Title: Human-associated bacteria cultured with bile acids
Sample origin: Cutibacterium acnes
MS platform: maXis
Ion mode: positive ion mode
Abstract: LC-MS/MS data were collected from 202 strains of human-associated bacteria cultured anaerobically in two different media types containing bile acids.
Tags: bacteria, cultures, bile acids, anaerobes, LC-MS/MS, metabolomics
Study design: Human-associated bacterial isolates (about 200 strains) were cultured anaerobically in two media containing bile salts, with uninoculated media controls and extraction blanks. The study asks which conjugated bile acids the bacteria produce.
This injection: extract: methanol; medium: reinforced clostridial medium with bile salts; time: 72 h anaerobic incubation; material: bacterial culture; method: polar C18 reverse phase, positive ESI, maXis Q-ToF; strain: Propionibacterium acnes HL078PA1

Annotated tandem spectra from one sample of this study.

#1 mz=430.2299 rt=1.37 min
strong (>30%): 86.0962 [C5H12N+] 143.0818 [C6H11N2O2+] 147.0747 171.0757 [C7H11N2O3+]
medium (5-30%): 84.0453 130.0502 [C5H8NO3+] 152.0807 [C7H10N3O+] 187.1069 [C8H15N2O3+] 284.1588 [C13H22N3O4+ loss of C5H10N2O3] 311.1709 [C14H23N4O4+ loss of C4H9NO3]
Identity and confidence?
Ion C18H32N5O7+, likely [M+H]+ of C18H31N5O7; structure open. Estimated probability 0.94.

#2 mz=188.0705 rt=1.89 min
strong (>30%): 118.0642 [C8H8N+ loss of C3H2O2] 144.0796 [C10H10N+ loss of CO2] 146.0589 [C9H8NO+ loss of C2H2O]
medium (5-30%): 86.0978 102.9681 115.0534 [C9H7+ loss of C2H3NO2] 116.0505 116.0609 [C9H8+•] 117.0584 143.0712
What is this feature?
Ion formula C11H10NO2+; adduct and structure open. Estimated probability 0.98.

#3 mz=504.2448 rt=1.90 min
strong (>30%): 147.0760 [C5H11N2O3+] 244.1289 [C10H18N3O4+]
medium (5-30%): 130.0493 [C5H8NO3+] 136.0751 [C8H10NO+] 214.1116 227.1032 [C10H15N2O4+] 233.1248 245.1301 261.1208 325.1374 [C15H21N2O6+ loss of C9H13N3O]
Annotation?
Ion C24H34N5O7+, likely [M+H]+ of C24H33N5O7; structure open. Class: Polypeptides. Estimated probability 0.93.
Structure candidates for C24H33N5O7 [M+H]+, most likely first: 0.21 NC(=O)CCC(NC(=O)C1CCCN1C(=O)C(Cc1ccc(O)cc1)NC(=O)C1CCCN1)C(=O)O (in silico); 0.79 not listed

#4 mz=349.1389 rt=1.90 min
strong (>30%): 110.0691 126.0543 [C6H8NO2+] 130.0639 [C9H8N+] 144.0797 [C10H10N+] 146.0591 [C9H8NO+] 156.0804 [C11H10N+ loss of C6H11NO6] 188.0707 [C11H10NO2+ loss of C6H11NO4] 332.1101 [C17H18NO6+ loss of NH3]
medium (5-30%): 86.0948 184.0745 [C12H10NO+ loss of C5H11NO5]
Which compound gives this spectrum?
Ion formula C17H21N2O6+; adduct and structure open. Estimated probability 0.99.
